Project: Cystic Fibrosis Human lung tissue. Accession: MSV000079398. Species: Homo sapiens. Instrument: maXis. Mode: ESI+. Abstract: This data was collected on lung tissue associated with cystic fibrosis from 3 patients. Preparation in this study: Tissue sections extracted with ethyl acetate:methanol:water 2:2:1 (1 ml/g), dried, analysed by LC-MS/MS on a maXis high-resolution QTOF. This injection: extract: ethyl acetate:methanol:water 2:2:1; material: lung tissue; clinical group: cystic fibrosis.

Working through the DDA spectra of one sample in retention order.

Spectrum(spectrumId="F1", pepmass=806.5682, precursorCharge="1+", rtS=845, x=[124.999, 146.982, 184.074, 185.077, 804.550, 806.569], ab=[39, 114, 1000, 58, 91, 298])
Likely formula C46H80NO8P ([M+H]+, ion C46H81NO8P+). Class: Glycerophospholipids.

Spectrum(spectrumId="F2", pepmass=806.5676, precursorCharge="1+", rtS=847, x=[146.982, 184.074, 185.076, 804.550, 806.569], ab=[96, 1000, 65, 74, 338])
Likely formula C46H80NO8P ([M+H]+, ion C46H81NO8P+). Class: Glycerophospholipids.

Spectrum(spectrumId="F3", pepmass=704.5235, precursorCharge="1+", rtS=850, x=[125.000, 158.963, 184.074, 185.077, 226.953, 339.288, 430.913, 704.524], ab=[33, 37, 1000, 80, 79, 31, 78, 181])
Level 3: PC 30:1 | C38H74NO8P | [M+H]+.

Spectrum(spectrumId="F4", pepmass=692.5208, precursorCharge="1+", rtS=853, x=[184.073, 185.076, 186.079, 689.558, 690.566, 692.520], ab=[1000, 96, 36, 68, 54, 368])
Fragments are those of a phosphatidylcholine. Mass fits PC 29:0, C37H74NO8P, as [M+H]+. Only the total of carbons and double bonds is known.

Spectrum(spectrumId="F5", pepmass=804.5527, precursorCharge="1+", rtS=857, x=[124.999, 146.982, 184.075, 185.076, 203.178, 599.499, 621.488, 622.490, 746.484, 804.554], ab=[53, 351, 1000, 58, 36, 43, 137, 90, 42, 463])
Ion formula C44H80NNaO8P+; adduct and structure open. Class: Glycerophospholipids.
Peak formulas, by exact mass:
- 622.490 C35H70NNaO4P+
- 804.554 C44H80NNaO8P+ (precursor)

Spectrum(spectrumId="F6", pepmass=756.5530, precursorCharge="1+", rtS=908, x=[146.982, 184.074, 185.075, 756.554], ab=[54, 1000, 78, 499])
Likely formula C42H78NO8P ([M+H]+, ion C42H79NO8P+). Class: Glycerophospholipids.

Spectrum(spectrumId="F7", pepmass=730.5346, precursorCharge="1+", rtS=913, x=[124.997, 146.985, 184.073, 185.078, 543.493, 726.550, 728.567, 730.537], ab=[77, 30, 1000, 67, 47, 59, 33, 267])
Likely formula C40H76NO8P ([M+H]+, ion C40H77NO8P+). Class: Glycerophospholipids.
Peak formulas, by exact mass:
- 543.493 C33H68O3P+
- 730.537 C40H77NO8P+ (precursor)

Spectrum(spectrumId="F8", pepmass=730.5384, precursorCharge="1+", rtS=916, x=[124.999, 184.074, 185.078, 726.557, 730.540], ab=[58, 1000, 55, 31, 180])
Likely formula C40H76NO8P ([M+H]+, ion C40H77NO8P+). Class: Glycerophospholipids.

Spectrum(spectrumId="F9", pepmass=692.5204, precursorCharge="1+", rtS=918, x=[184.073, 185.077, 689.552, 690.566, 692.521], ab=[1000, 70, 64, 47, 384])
Lipid PC 29:0 (C37H74NO8P, [M+H]+); chains and positions are not fixed.

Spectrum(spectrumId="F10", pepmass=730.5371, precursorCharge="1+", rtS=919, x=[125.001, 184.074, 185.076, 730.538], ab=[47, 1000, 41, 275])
[M+H]+ of PC 32:2, C40H76NO8P (rule-based lipid annotation). Sum composition; the individual chains are not resolved.

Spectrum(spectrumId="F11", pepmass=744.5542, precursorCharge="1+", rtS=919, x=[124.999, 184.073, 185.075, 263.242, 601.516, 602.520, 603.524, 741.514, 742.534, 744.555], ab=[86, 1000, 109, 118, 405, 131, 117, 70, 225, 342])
Likely formula C41H78NO8P ([M+H]+, ion C41H79NO8P+). Class: Glycerophospholipids.

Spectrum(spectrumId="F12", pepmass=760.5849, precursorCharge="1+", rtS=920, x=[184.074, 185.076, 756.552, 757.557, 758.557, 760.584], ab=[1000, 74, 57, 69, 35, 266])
Lipid: PC 34:1 (C42H82NO8P, [M+H]+). Sum composition; the individual chains are not resolved.

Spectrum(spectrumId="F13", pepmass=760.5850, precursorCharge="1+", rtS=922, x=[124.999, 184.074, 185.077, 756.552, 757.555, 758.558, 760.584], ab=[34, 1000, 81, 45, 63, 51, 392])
Fragments are those of a phosphatidylcholine. Mass fits PC 34:1, C42H82NO8P, as [M+H]+.

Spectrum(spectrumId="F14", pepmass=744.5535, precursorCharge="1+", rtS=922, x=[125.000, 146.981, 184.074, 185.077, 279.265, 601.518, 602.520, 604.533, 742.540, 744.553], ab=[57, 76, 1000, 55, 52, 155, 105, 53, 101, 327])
Likely formula C41H78NO8P ([M+H]+, ion C41H79NO8P+). Class: Glycerophospholipids.
Peak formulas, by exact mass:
- 601.518 C39H69O4+
- 604.533 C38H70NO4+
- 744.553 C41H79NO8P+ (precursor)

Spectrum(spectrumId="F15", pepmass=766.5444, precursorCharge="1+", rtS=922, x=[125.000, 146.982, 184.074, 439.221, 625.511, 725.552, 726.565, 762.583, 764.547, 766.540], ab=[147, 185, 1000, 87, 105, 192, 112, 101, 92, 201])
Ion formula C41H78NNaO8P+; adduct and structure open. Class: Glycerophospholipids. This ion alone may not settle the call.
Peak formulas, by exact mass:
- 439.221 C21H37NaO6P+
- 766.540 C41H78NNaO8P+ (precursor)

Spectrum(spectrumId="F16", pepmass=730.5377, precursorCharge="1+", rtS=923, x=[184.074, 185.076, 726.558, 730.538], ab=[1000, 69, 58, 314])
PC 32:2, C40H76NO8P, [M+H]+; phosphatidylcholine by its class-specific fragments.

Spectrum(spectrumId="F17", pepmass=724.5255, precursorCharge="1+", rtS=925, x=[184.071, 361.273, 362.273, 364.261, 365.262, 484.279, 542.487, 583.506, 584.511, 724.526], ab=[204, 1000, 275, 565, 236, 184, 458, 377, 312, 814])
Ion formula C41H75NO7P+; adduct and structure open. Class: Glycerophospholipids.
Peak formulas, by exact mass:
- 361.273 C23H37O3+
- 484.279 C25H43NO6P+
- 583.506 C39H67O3+
- 724.526 C41H75NO7P+ (precursor)

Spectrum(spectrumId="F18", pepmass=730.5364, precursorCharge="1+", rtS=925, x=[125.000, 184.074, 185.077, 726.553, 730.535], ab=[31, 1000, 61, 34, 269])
[M+H]+ of PC 32:2, C40H76NO8P (rule-based lipid annotation).

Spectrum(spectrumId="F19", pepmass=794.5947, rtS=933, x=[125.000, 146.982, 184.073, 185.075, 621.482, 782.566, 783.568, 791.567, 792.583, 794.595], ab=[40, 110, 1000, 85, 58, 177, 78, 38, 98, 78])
Unassigned.

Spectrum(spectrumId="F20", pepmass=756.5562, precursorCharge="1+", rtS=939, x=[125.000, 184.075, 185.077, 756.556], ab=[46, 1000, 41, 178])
Fragments are those of a phosphatidylcholine. Mass fits PC 34:3, C42H78NO8P, as [M+H]+.

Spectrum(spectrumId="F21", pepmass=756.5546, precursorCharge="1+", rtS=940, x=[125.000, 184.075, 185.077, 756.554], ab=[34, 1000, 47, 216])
Fragments are those of a phosphatidylcholine. Mass fits PC 34:3, C42H78NO8P, as [M+H]+.

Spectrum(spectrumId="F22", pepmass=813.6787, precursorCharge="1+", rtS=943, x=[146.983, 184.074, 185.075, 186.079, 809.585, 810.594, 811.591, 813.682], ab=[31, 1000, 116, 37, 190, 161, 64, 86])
Likely formula C47H93N2O6P ([M+H]+, ion C47H94N2O6P+). Class: Sphingolipids.

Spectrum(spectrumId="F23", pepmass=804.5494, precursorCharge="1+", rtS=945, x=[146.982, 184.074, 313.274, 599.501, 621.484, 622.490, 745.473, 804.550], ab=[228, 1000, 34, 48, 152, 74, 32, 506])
Ion formula C44H80NNaO8P+; adduct and structure open. Class: Glycerophospholipids.

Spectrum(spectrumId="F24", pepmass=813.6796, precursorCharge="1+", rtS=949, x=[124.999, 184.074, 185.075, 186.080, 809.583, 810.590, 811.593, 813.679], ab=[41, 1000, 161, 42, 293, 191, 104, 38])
Likely formula C47H93N2O6P ([M+H]+, ion C47H94N2O6P+). Class: Sphingolipids.

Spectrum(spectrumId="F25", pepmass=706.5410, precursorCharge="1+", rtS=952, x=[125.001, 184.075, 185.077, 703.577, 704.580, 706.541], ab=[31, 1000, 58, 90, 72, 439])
PC 30:0, C38H76NO8P, [M+H]+; phosphatidylcholine by its class-specific fragments. Sum composition; the individual chains are not resolved.

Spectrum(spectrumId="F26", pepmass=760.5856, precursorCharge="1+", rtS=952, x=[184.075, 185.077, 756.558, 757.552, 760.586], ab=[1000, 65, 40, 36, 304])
Lipid: PC 34:1 (C42H82NO8P, [M+H]+).

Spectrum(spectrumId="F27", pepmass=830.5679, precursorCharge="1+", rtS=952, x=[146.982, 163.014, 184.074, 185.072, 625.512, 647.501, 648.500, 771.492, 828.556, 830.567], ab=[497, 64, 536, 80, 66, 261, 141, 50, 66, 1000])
Ion formula C46H82NNaO8P+; adduct and structure open. Class: Glycerophospholipids.
Peak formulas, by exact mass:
- 163.014 C3H9NaO4P+
- 771.492 C43H73NaO8P+ (C3H9N lost)
- 830.567 C46H82NNaO8P+ (precursor)

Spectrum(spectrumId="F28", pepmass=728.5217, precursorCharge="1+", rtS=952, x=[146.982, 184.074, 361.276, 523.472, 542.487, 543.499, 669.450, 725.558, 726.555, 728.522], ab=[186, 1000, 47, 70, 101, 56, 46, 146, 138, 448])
Ion formula C38H76NNaO8P+; adduct and structure open. Class: Glycerophospholipids. This ion alone may not settle the call.
Peak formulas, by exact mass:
- 361.276 C23H37O3+
- 669.450 C35H67NaO8P+ (C3H9N lost)
- 728.522 C38H76NNaO8P+ (precursor)

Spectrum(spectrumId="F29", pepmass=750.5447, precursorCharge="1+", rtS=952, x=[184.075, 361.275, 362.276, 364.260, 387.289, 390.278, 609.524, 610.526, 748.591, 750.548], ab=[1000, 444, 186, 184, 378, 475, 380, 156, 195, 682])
Ion formula C43H77NO7P+; adduct and structure open. Class: Glycerophospholipids.
Peak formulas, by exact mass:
- 361.275 C23H37O3+
- 364.260 C18H39NO4P+
- 387.289 C25H39O3+
- 609.524 C41H69O3+
- 750.548 C43H77NO7P+ (precursor)

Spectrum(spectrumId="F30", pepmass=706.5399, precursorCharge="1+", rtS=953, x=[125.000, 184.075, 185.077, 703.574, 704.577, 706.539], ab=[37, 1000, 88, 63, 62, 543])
PC 30:0, C38H76NO8P, [M+H]+; phosphatidylcholine by its class-specific fragments.

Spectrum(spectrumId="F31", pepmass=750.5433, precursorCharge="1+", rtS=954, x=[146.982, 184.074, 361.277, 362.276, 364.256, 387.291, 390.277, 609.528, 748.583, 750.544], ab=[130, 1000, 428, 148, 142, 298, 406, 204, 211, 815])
Ion formula C43H77NO7P+; adduct and structure open. Class: Glycerophospholipids.
Peak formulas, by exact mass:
- 387.291 C25H39O3+
- 609.528 C41H69O3+
- 750.544 C43H77NO7P+ (precursor)

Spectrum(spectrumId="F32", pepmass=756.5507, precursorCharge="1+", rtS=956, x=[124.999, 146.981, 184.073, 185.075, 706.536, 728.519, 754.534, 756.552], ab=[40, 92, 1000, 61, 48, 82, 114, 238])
Lipid PC 34:3 (C42H78NO8P, [M+H]+); chains and positions are not fixed.
Peak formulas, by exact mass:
- 706.536 C38H77NO8P+ (C4H2 lost)
- 728.519 C40H75NO8P+ (C2H4 lost)
- 756.552 C42H79NO8P+ (precursor)

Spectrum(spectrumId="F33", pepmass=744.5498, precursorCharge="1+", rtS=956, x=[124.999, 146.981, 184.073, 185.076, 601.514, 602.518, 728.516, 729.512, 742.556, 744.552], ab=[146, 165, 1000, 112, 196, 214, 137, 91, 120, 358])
Likely formula C41H78NO8P ([M+H]+, ion C41H79NO8P+). Class: Glycerophospholipids.
Peak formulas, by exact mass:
- 602.518 C38H68NO4+
- 744.552 C41H79NO8P+ (precursor)

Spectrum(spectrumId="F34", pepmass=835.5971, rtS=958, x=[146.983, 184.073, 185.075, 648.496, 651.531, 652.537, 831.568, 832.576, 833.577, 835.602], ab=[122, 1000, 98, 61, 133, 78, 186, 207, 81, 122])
No annotation.

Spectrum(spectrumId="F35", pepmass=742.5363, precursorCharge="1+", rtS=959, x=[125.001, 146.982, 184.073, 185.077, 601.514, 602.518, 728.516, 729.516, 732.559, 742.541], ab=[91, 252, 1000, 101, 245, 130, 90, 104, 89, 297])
Ion formula C41H77NO8P+; adduct and structure open. Class: Glycerophospholipids.
Peak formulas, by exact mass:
- 602.518 C38H68NO4+
- 742.541 C41H77NO8P+ (precursor)

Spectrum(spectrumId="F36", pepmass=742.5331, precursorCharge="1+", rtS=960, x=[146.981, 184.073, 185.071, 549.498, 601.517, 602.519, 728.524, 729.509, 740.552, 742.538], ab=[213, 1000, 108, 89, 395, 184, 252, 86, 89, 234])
Ion formula C41H77NO8P+; adduct and structure open. Class: Glycerophospholipids.
Peak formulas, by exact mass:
- 549.498 C32H70O4P+
- 601.517 C39H69O4+
- 728.524 C40H75NO8P+ (CH2 lost)
- 742.538 C41H77NO8P+ (precursor)

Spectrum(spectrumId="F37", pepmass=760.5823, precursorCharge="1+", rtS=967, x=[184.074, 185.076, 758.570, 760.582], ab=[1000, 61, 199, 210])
phosphatidylcholine; PC 34:1; C42H82NO8P; [M+H]+.

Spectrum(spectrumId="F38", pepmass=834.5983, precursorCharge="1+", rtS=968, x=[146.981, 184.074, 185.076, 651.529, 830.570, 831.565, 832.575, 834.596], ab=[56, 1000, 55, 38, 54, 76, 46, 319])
Lipid PC 40:6 (C48H84NO8P, [M+H]+); chains and positions are not fixed.
